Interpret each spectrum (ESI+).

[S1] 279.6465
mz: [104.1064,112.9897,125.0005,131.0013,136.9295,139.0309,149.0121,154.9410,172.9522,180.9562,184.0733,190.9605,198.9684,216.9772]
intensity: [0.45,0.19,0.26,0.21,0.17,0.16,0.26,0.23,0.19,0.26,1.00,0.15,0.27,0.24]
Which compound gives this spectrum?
No annotation. tR 410 s.

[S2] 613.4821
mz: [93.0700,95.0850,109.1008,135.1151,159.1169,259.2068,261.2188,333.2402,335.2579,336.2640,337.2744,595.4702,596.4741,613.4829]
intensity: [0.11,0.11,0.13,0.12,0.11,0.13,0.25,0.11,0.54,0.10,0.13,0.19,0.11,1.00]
annotation: ["C7H9+","C7H11+","C8H13+",null,"C12H15+",null,"C18H29O+","C21H33O3+","C21H35O3+",null,null,"C39H63O4+","C39H64O4+•","precursor"]
Identity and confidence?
C39H65O5+; most likely C39H64O5 as [M+H]+. No structure assigned. Likely class: Glycerolipids. tR 610 s.

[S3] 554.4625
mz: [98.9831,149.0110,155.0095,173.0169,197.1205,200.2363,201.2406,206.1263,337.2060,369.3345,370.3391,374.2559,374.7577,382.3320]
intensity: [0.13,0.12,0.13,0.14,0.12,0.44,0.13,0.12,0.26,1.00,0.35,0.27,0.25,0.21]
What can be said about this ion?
Unknown. tR 489 s.

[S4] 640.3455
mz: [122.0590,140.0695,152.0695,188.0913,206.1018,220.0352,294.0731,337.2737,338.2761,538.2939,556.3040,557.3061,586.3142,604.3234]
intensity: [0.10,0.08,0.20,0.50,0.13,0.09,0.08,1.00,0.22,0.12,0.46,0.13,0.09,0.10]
annotation: ["C7H8NO+","C7H10NO2+","C8H10NO2+","C8H14NO4+","C8H16NO5+","C7H11NO5P+",null,"C21H37O3+",null,"C21H49NO12P+","C28H47NO8P+",null,"C29H49NO9P+","C29H51NO10P+"]
Annotation?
C29H55NO12P+; most likely C29H54NO12P as [M+H]+. No structure assigned. Likely class: Glycerophospholipids. tR 397 s.
Chance of each structure for C29H54NO12P [M+H]+: CCCCCC=CCC=CCCCCCCCC(=O)OCC(O)COP(=O)(O)OCCNCC1(O)OCC(O)C(O)C1O: 0.44; CCCCCC=CCC=CCCCCCCCC(=O)OC(CO)COP(=O)(O)OCCNCC1(O)OCC(O)C(O)C1O: 0.27; Hexosyl LPE 18:2, CCCCCC=CCC=CCCCCCCCC(=O)OC(CO)COP(=O)(O)OCCNC1OC(CO)C(O)C(O)C1O: 0.06; none of these: 0.23

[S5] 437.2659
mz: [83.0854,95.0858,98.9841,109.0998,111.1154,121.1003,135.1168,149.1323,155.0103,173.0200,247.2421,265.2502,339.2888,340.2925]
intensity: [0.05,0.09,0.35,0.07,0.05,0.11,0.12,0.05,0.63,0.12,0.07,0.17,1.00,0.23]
annotation: ["C6H11+","C7H11+","H4O4P+","C8H13+","C8H15+","C9H13+","C10H15+","C11H17+","C3H8O5P+","C3H10O6P+","C18H31+","C18H33O+","C21H39O3+",null]
What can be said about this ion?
LPA 18:1, C21H41O7P, [M+H]+ (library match). The chain is known only by its carbons and double bonds. Class: lysophosphatidic acid. tR 455 s.

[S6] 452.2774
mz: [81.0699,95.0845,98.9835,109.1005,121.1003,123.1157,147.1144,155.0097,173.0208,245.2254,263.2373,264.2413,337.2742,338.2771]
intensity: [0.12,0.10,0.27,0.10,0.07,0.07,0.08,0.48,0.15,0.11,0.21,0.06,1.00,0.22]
annotation: ["C6H9+","C7H11+","H4O4P+","C8H13+","C9H13+","C9H15+",null,"C3H8O5P+","C3H10O6P+","C18H29+","C18H31O+",null,null,null]
Which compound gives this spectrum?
Ion formula C21H43NO7P+; adduct and structure open. Likely class: Glycerophospholipids. tR 431 s.

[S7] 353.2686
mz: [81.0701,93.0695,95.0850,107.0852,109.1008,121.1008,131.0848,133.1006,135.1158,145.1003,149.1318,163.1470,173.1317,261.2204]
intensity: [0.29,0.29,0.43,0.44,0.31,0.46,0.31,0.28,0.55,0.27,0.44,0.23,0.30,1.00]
annotation: ["C6H9+","C7H9+","C7H11+","C8H11+","C8H13+","C9H13+","C10H11+","C10H13+","C10H15+","C11H13+","C11H17+","C12H19+","C13H17+","C18H29O+"]
Identity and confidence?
C21H37O4+; most likely C21H36O4 as [M+H]+. No structure assigned. tR 412 s.

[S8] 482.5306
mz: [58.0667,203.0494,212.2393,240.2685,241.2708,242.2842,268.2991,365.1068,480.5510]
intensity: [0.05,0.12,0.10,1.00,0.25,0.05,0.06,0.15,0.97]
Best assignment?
No annotation. tR 524 s.

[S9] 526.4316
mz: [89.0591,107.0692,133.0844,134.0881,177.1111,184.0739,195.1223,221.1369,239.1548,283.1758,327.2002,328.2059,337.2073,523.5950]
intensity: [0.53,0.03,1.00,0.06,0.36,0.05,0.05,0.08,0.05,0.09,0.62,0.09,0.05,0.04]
annotation: [null,null,null,null,null,null,"C8H19O5+",null,null,null,"C14H31O8+",null,null,null]
Which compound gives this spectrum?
C27H60NO8+; most likely C27H56O8 as [M+NH4]+. No structure assigned. Likely class: Organooxygen compounds. tR 488 s.
Chance of each structure for C27H56O8 [M+NH4]+: CCCCCCCCCCCCCOCCOCCOCCOCCOCCOCCOCCO: 0.19; CCCCCCCCCCCC(C)OCCOCCOCCOCCOCCOCCOCCO (in silico): 0.10; none of these: 0.71

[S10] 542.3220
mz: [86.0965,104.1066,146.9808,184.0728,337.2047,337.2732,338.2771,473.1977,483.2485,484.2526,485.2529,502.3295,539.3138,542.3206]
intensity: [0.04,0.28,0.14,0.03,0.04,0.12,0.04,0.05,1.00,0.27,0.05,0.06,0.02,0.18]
annotation: ["C5H12N+","C5H14NO+","C2H5NaO4P+",null,null,"C21H37O3+",null,null,"C23H41NaO7P+",null,null,"C26H49NO6P+",null,null]
Identity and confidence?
C26H50NNaO7P+; most likely C26H50NO7P as [M+Na]+. No structure assigned. Likely class: Glycerophospholipids. tR 409 s.

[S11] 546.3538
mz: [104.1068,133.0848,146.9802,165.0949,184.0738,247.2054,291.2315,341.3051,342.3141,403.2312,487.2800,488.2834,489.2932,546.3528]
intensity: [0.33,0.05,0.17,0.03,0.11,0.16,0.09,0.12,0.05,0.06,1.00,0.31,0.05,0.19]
annotation: ["C5H14NO+",null,"C2H5NaO4P+",null,null,null,null,"C21H41O3+",null,null,"C23H45NaO7P+",null,null,"precursor"]
Which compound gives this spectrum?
C26H54NO7P, [M+Na]+: LPC 18:0 or an isomer (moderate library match). The spectrum gives chain length, not branching or attachment site. Compound class: lysophosphatidylcholine. tR 460 s.

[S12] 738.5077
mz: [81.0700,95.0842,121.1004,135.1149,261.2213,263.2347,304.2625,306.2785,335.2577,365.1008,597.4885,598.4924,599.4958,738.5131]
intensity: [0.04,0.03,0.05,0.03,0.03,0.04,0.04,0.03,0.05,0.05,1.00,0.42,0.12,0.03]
annotation: [null,null,"C9H13+",null,null,null,null,null,"C21H35O3+",null,"C39H65O4+",null,null,null]
Which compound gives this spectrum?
[M+H]+ of PE 36:5, C41H72NO8P (rule-based lipid annotation). tR 608 s.

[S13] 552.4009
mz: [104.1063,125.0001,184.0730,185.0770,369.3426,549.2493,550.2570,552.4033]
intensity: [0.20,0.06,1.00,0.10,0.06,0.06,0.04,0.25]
annotation: ["C5H14NO+","C2H6O4P+","C5H15NO4P+",null,null,null,null,"precursor"]
Which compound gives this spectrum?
Level 3: LPC 20:0 | C28H58NO7P | [M+H]+. tR 500 s.

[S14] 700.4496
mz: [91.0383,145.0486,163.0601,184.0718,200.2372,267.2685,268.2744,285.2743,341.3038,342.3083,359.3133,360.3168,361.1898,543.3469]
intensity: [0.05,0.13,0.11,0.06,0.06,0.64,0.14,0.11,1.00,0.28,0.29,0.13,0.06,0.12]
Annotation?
Unassigned. tR 453 s.

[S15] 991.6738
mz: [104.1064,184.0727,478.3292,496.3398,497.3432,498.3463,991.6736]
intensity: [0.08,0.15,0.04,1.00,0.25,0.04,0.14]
annotation: ["C5H14NO+","C5H15NO4P+",null,null,null,null,"precursor"]
What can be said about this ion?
Ion formula C48H101N2O14P2+; adduct and structure open. Likely class: Glycerophospholipids. tR 422 s.

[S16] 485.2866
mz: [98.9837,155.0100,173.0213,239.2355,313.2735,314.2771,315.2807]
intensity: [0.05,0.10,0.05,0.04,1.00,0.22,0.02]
annotation: [null,"C3H8O5P+","C3H10O6P+","C16H31O+","C19H37O3+",null,null]
Annotation?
LPG 16:0, C22H45O9P, [M+H]+ (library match). The spectrum gives chain length, not branching or attachment site. Belongs to lysophosphatidylglycerol. tR 424 s.

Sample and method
Source given for the study: food metagenome
Instrument: maXis
Preparation in this study: Standard ethanol extraction of liquid foods; C18 reversed-phase UHPLC on a Bruker maXis Impact, positive polarity data-dependent MS/MS.
Extract: ethanol
Method: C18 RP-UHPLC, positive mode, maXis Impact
Project: GFOP - Food - Plate8 normalLQ
